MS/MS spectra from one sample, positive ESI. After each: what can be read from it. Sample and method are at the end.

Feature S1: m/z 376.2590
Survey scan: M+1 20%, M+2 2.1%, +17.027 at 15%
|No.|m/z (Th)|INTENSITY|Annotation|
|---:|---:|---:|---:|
|1|376.259|1.00|C21H34N3O3+ (precursor)|
|2|302.188|0.13|C17H24N3O2+ (loss of C4H10O)|
|3|293.186|0.08|C16H25N2O3+ (loss of C5H9N)|
|4|292.203|0.04||
|5|209.128|0.03|C11H17N2O2+ (loss of C10H17NO)|
|6|57.069|0.02|C4H9+|
|7|275.173|0.01|C16H23N2O2+ (loss of C5H11NO)|
|8|358.250|0.01|C21H32N3O2+ (loss of H2O)|
Identity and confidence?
Composition C21H34N3O3+; not identified further. Likely class: Benzene and substituted derivatives. tR 0.5 min.

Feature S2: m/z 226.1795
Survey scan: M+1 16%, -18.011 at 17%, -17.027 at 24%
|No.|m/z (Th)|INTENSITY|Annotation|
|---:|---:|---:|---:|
|1|81.071|1.00|C6H9+ (loss of C7H15NO2)|
|2|95.085|0.79|C7H11+ (loss of C6H13NO2)|
|3|79.054|0.74|C6H7+ (loss of C7H17NO2)|
|4|67.052|0.64||
|5|93.068|0.53||
|6|107.085|0.48|C8H11+ (loss of C5H13NO2)|
|7|55.054|0.35|C4H7+ (loss of C9H17NO2)|
|8|131.083|0.35||
|9|91.056|0.32||
|10|121.100|0.26|C9H13+ (loss of C4H11NO2)|
Best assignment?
Composition C13H24NO2+; not identified further. tR 0.5 min.

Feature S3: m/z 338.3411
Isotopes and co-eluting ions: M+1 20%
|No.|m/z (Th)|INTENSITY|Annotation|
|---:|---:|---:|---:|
|1|69.071|1.00|C5H9+|
|2|83.085|0.98|C6H11+|
|3|57.069|0.80|C4H9+|
|4|97.099|0.62||
|5|95.085|0.52|C7H11+|
|6|81.068|0.51|C6H9+|
|7|121.100|0.41|C9H13+|
|8|71.085|0.41|C5H11+|
|9|135.117|0.36|C10H15+|
|10|109.101|0.34|C8H13+|
Which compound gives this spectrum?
C22H43NO, seen as [M+H]+: FA 22:1 amide. Belongs to fatty acid amide. tR 0.5 min.

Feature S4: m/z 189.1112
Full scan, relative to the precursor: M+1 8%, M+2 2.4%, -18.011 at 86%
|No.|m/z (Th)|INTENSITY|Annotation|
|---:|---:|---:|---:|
|1|57.071|1.00|C4H9+ (loss of C5H8O4)|
|2|57.033|0.61|C3H5O+ (loss of C6H12O3)|
|3|55.055|0.53|C4H7+ (loss of C5H10O4)|
|4|41.038|0.49|C3H5+ (loss of C6H12O4)|
|5|79.055|0.41|C6H7+ (loss of C3H10O4)|
|6|127.073|0.34||
|7|81.068|0.24||
|8|43.017|0.22|C2H3O+ (loss of C7H14O3)|
|9|43.056|0.18||
|10|69.069|0.17|C5H9+ (loss of C4H8O4)|
Annotation?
Composition C9H17O4+; not identified further. May be an in-source fragment. tR 0.5 min.

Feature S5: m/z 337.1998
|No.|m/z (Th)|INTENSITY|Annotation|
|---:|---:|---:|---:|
|1|149.096|1.00|C10H13O+ (loss of C9H16O4)|
|2|81.068|0.44||
|3|79.055|0.43|C6H7+|
|4|111.078|0.35||
|5|85.062|0.33||
|6|83.085|0.29|C6H11+|
|7|57.070|0.27|C4H9+|
|8|69.071|0.27|C5H9+|
|9|67.053|0.24|C5H7+|
|10|133.102|0.23|C10H13+|
What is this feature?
Ion C19H29O5+, likely [M+H]+ of C19H28O5; structure open. tR 0.5 min.

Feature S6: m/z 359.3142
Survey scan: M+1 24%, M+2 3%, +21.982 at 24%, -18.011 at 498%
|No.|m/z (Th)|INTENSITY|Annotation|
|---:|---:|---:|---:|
|1|57.068|1.00|C4H9+|
|2|71.084|0.93|C5H11+|
|3|95.086|0.62|C7H11+|
|4|85.101|0.54|C6H13+|
|5|81.069|0.37|C6H9+|
|6|109.102|0.32|C8H13+|
|7|83.083|0.31||
|8|67.056|0.24|C5H7+|
|9|69.068|0.21|C5H9+|
|10|97.100|0.18|C7H13+|
Annotation?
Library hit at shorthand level: MG 18:0 | C21H42O4 | [M+H]+. tR 0.5 min.

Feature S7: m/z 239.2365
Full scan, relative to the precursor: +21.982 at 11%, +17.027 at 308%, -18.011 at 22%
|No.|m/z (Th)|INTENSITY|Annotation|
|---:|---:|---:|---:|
|1|95.085|1.00|C7H11+ (loss of C9H20O)|
|2|67.051|0.96||
|3|81.071|0.80|C6H9+ (loss of C10H22O)|
|4|55.055|0.55|C4H7+ (loss of C12H24O)|
|5|69.069|0.48|C5H9+ (loss of C11H22O)|
|6|109.101|0.36|C8H13+ (loss of C8H18O)|
|7|57.069|0.31|C4H9+ (loss of C12H22O)|
|8|45.032|0.26|C2H5O+ (loss of C14H26)|
|9|43.053|0.25|C3H7+ (loss of C13H24O)|
|10|83.086|0.24|C6H11+ (loss of C10H20O)|
Identity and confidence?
Composition C16H31O+; not identified further. Likely class: Fatty Acyls. tR 0.5 min.

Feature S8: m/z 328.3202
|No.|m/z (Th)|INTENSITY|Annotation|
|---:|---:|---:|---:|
|1|310.308|1.00|C20H40NO+ (loss of H2O)|
|2|100.076|0.19|C5H10NO+|
|3|86.060|0.09|C4H8NO+|
What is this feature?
Ion C20H42NO2+, likely [M+H]+ of C20H41NO2; structure open. tR 0.5 min.

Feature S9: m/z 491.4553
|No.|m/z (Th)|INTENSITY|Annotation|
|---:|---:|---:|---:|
|1|154.123|1.00|C9H16NO+|
|2|171.149|0.97|C9H19N2O+|
|3|210.186|0.55|C13H24NO+|
|4|227.221|0.22||
|5|491.457|0.11|C31H59N2O2+ (precursor)|
|6|474.427|0.11|C31H56NO2+ (loss of NH3)|
|7|133.102|0.05|C10H13+|
What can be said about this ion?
Composition C31H59N2O2+; not identified further. tR 0.6 min.

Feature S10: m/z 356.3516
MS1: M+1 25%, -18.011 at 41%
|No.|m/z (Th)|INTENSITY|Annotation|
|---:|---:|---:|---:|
|1|356.353|1.00|C22H46NO2+ (precursor)|
|2|338.342|0.05|C22H44NO+ (loss of H2O)|
|3|88.075|0.04|C4H10NO+|
|4|106.087|0.04|C4H12NO2+|
|5|330.338|0.04|C20H44NO2+ (loss of C2H2)|
|6|70.065|0.02|C4H8N+|
|7|102.091|0.01|C5H12NO+|
|8|69.068|0.01|C5H9+|
|9|312.331|0.01||
|10|83.086|0.01|C6H11+|
Annotation?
Composition C22H46NO2+; not identified further. tR 0.6 min.

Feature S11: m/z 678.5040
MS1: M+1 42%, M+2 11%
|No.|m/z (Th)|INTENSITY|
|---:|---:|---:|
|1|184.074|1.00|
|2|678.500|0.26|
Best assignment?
Fragments are those of a phosphatidylcholine. Mass fits PC 28:0, C36H72NO8P, as [M+H]+. tR 0.6 min.

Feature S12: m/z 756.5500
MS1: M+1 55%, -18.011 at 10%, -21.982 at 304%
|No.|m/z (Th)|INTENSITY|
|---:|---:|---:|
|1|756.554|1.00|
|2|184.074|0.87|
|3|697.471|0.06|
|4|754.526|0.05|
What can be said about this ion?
Ion C42H79NO8P+, likely [M+H]+ of C42H78NO8P; structure open. tR 0.6 min.

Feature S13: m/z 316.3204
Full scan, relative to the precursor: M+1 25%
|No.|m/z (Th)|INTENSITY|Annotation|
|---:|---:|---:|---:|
|1|316.323|1.00|C19H42NO2+ (precursor)|
|2|302.306|0.36|C18H40NO2+ (loss of CH2)|
|3|88.075|0.24|C4H10NO+|
|4|106.085|0.23|C4H12NO2+|
|5|298.314|0.20||
|6|70.065|0.12|C4H8N+|
|7|57.066|0.07||
|8|102.090|0.06|C5H12NO+|
|9|284.294|0.05|C18H38NO+ (loss of CH4O)|
|10|71.085|0.03|C5H11+|
Best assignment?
Composition C19H42NO2+; not identified further. tR 0.6 min.
Ranked candidates: 2-[2-hydroxyethyl(pentadecyl)amino]ethanol, CCCCCCCCCCCCCCCN(CCO)CCO as [M+H]+, p=53%; FA 19:0, CCCCCCCCCCCCCCCCCCC(=O)O as [M+NH4]+, p=4%; none of these, p=43%

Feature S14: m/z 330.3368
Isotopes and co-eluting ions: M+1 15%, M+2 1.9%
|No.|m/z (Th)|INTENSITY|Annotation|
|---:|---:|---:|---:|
|1|330.335|1.00|C20H44NO2+ (precursor)|
|2|312.324|0.07|C20H42NO+ (loss of H2O)|
|3|88.076|0.05|C4H10NO+|
|4|106.085|0.04|C4H12NO2+|
|5|70.063|0.02||
|6|57.069|0.01|C4H9+|
|7|102.090|0.01|C5H12NO+|
|8|71.087|0.01|C5H11+|
|9|286.312|0.01|C18H40NO+ (loss of C2H4O)|
|10|43.053|0.01||
What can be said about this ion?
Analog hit: Lauryldiethanolamine | CCCCCCCCCCCCN(CCO)CCO | [M+H]+ | delta +56.0626 | +C4H8. Ion C20H44NO2+, neutral C20H43NO2. Suggests C4H8 more (longer chain). The link is tentative. tR 0.6 min.

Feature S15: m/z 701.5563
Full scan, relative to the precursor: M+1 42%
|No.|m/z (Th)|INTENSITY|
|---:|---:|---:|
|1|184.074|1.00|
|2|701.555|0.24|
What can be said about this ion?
Lipid: SM 34:2;O2 (C39H77N2O6P, [M+H]+). tR 0.7 min.

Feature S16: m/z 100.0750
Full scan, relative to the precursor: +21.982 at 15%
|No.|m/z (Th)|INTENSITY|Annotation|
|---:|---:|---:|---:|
|1|43.019|1.00|C2H3O+ (loss of C3H7N)|
|2|58.030|0.39|C2H4NO+ (loss of C3H6)|
|3|67.046|0.39||
|4|55.055|0.29|C4H7+ (loss of CH3NO)|
|5|100.072|0.29||
|6|42.035|0.19|C2H4N+ (loss of C3H6O)|
|7|58.067|0.19|C3H8N+ (loss of C2H2O)|
|8|82.062|0.19||
|9|82.071|0.19||
|10|41.041|0.10||
Identity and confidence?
Ion C5H10NO+, likely [M+H]+ of C5H9NO; structure open. Likely class: Organooxygen compounds. tR 0.7 min.
Ranked candidates for C5H9NO [M+H]+: 4-methyliminobutan-2-one, CN=CCC(C)=O, p=12%; 4-iminopentan-2-one, CC(=N)CC(C)=O, p=11%; none of these, p=77%

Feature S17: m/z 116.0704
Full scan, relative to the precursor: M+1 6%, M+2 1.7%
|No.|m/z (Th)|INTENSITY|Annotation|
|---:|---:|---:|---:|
|1|56.050|1.00|C3H6N+ (loss of C2H4O2)|
|2|59.990|0.22||
|3|60.040|0.06||
|4|70.066|0.06|C4H8N+ (loss of CH2O2)|
|5|71.044|0.04||
|6|88.021|0.04||
Identity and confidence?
Composition C5H10NO2+; not identified further. May be an in-source fragment. tR 0.8 min.

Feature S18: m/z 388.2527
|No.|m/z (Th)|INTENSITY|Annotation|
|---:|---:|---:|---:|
|1|89.060|1.00|C4H9O2+|
|2|133.088|0.38||
|3|45.036|0.30||
|4|129.058|0.08||
|5|177.108|0.08||
|6|221.137|0.05||
Annotation?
Composition C16H38NO9+; not identified further. tR 0.8 min.

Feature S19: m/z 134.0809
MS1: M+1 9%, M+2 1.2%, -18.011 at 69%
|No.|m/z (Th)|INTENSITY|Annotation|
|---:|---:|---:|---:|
|1|56.049|1.00|C3H6N+ (loss of C2H6O3)|
|2|74.059|0.32|C3H8NO+ (loss of C2H4O2)|
|3|57.033|0.22|C3H5O+ (loss of C2H7NO2)|
|4|60.046|0.06|C2H6NO+ (loss of C3H6O2)|
Best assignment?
Ion C5H12NO3+, likely [M+H]+ of C5H11NO3; structure open. Likely class: Carboxylic acids and derivatives. tR 0.8 min.
Ranked candidates for C5H11NO3 [M+H]+: methyl (2S,3S)-2-amino-3-hydroxybutanoate, COC(=O)C(N)C(C)O, p=19%; N-(1,1-dihydroxypropan-2-yl)acetamide, CC(=O)NC(C)C(O)O, p=15%; none of these, p=66%

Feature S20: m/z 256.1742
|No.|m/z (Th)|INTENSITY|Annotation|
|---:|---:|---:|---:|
|1|89.059|1.00|C4H9O2+ (loss of C6H17NO4)|
|2|45.033|0.94|C2H5O+|
|3|133.088|0.15||
|4|57.071|0.04|C4H9+ (loss of C6H17NO6)|
What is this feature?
Ion C10H26NO6+, likely [M+NH4]+ of C10H22O6; structure open. Likely class: Organooxygen compounds. tR 1.0 min.
Ranked candidates for C10H22O6 [M+NH4]+: pentaethylene glycol, OCCOCCOCCOCCOCCO, p=16%; none of these, p=84%

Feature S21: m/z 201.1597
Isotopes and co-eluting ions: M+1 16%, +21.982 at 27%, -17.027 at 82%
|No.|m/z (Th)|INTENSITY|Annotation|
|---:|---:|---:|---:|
|1|93.071|1.00|C7H9+ (loss of C3H12N2O2)|
|2|69.071|0.99|C5H9+ (loss of C5H12N2O2)|
|3|97.102|0.95|C7H13+ (loss of C3H8N2O2)|
|4|121.099|0.62|C4H13N2O2+ (loss of C6H8)|
|5|81.065|0.55||
|6|79.054|0.50|C6H7+ (loss of C4H14N2O2)|
|7|55.053|0.48|C4H7+ (loss of C6H14N2O2)|
|8|138.126|0.47||
|9|97.064|0.42|C6H9O+ (loss of C4H12N2O)|
|10|100.074|0.25||
Best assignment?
Ion C10H21N2O2+, likely [M+H]+ of C10H20N2O2; structure open. Likely class: Fatty Acyls. tR 1.1 min.
Ranked candidates for C10H20N2O2 [M+H]+: decanediamide, NC(=O)CCCCCCCCC(N)=O, p=48%; none of these, p=52%

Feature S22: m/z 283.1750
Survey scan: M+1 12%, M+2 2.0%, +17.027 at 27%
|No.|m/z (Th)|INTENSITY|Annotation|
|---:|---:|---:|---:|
|1|45.033|1.00|C2H5O+|
|2|89.060|0.66|C4H9O2+ (*CCOCCO)|
|3|133.086|0.08|C6H13O3+ (*CCOCCOCCO)|
Identity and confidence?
C12H26O7, seen as [M+H]+; assigned to Hexaethylene glycol, OCCOCCOCCOCCOCCOCCO. Likely class: Organooxygen compounds. tR 1.1 min.
Ranked candidates for C12H26O7 [M+H]+: Hexaethylene glycol, OCCOCCOCCOCCOCCOCCO, p=96%; none of these, p=4%

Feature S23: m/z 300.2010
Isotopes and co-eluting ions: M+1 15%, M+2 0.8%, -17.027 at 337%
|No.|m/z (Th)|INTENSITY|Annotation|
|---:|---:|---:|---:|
|1|89.059|1.00|C4H9O2+ (*CCOCCO)|
|2|45.033|0.86|C2H5O+|
|3|133.083|0.29||
Identity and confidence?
C12H26O7, seen as [M+NH4]+; assigned to Hexaethylene glycol, OCCOCCOCCOCCOCCOCCO. tR 1.1 min.
Ranked candidates for C12H26O7 [M+NH4]+: Hexaethylene glycol, OCCOCCOCCOCCOCCOCCO, p=91%; none of these, p=9%

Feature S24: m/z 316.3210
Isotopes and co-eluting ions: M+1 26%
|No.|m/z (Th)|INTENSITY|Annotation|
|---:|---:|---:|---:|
|1|316.320|1.00|C19H42NO2+ (precursor)|
|2|88.076|0.19|C4H10NO+|
|3|298.312|0.14|C19H40NO+ (loss of H2O)|
|4|106.085|0.11|C4H12NO2+|
|5|70.063|0.05||
|6|102.091|0.04|C5H12NO+|
|7|57.070|0.03|C4H9+|
|8|43.054|0.02||
|9|272.288|0.02||
|10|71.081|0.02||
Which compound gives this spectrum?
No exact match. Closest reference: Lauryldiethanolamine, CCCCCCCCCCCCN(CCO)CCO ([M+H]+ 274.2741), shifted by +42.0470 (+C3H6). Likely C19H41NO2, observed as [M+H]+. The scaffold is a hypothesis. tR 1.2 min.

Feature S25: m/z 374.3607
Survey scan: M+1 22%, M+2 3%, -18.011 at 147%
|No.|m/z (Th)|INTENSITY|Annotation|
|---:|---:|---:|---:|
|1|312.326|1.00|C20H42NO+ (loss of C2H6O2)|
|2|356.358|0.12||
|3|88.072|0.05||
|4|102.092|0.05|C5H12NO+|
|5|326.353|0.05||
What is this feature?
Ion C22H48NO3+, likely [M+H]+ of C22H47NO3; structure open. tR 1.2 min.
Ranked candidates for C22H47NO3 [M+H]+: 2-[hexadecyl-[2-(2-hydroxyethoxy)ethyl]amino]ethanol, CCCCCCCCCCCCCCCCN(CCO)CCOCCO, p=41%; none of these, p=59%

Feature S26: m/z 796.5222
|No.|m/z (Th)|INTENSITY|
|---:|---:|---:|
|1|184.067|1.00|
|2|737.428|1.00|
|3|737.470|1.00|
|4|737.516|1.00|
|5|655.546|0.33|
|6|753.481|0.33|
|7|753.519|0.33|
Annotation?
No annotation. tR 1.2 min.

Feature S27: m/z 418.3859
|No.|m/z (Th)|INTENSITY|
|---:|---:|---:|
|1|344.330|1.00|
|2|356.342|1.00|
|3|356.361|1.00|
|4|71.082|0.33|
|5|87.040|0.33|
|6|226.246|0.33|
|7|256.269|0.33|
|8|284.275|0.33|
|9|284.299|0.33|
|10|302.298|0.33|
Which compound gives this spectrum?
Unassigned. tR 1.3 min.

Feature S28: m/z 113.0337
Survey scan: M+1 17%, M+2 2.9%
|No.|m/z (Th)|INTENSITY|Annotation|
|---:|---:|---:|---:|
|1|70.028|1.00|C3H4NO+ (loss of HNCO)|
|2|96.007|1.00|C4H2NO2+ (loss of NH3)|
|3|68.017|0.75||
|4|40.022|0.50||
|5|42.037|0.50||
|6|43.018|0.50|C2H3O+ (loss of C2H2N2O)|
|7|41.029|0.25||
|8|43.028|0.25||
|9|53.003|0.25|C3HO+ (loss of CH4N2O)|
|10|83.062|0.25||
Annotation?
Level 2: Uracil | C4H4N2O2 | [M+H]+ | O=c1cc[nH]c(=O)[nH]1. Belongs to Diazines. tR 1.4 min.

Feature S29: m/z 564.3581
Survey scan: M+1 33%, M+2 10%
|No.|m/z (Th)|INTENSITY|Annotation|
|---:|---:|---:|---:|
|1|133.086|1.00|C6H13O3+|
|2|221.141|0.36||
|3|547.348|0.36||
|4|89.060|0.24|C4H9O2+|
|5|177.106|0.24||
|6|547.308|0.24||
|7|87.048|0.12||
|8|89.051|0.12||
|9|265.156|0.12|C19H21O+|
|10|309.188|0.12|C14H29O7+|
Annotation?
Composition C24H54NO13+; not identified further. Likely class: Organooxygen compounds. tR 1.5 min.

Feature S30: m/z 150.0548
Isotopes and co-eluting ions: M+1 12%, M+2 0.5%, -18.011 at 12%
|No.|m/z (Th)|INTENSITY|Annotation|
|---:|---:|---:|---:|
|1|77.039|1.00|C6H5+ (loss of C2H3NO2)|
|2|94.066|1.00|C6H8N+ (loss of C2O2)|
|3|122.061|0.80|C7H8NO+ (loss of CO)|
|4|67.058|0.60||
|5|104.047|0.60||
|6|53.041|0.40||
|7|65.043|0.40||
|8|93.068|0.40||
|9|41.035|0.20||
|10|42.035|0.20|C2H4N+ (loss of C6H4O2)|
Which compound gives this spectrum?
Composition C8H8NO2+; not identified further. tR 1.5 min.
Ranked candidates for C8H9NO3 [M+H-H2O]+: Pyridoxal, Cc1ncc(CO)c(C=O)c1O, p=30%; Isopyridoxal, Cc1ncc(C=O)c(CO)c1O, p=6%; none of these, p=64%

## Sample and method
Sample origin: Homo sapiens
Acquired on: ABI Sciex 6600 TripleTOF
Genotype: circLARP2 knockout
Material: Cultured cells
Strain: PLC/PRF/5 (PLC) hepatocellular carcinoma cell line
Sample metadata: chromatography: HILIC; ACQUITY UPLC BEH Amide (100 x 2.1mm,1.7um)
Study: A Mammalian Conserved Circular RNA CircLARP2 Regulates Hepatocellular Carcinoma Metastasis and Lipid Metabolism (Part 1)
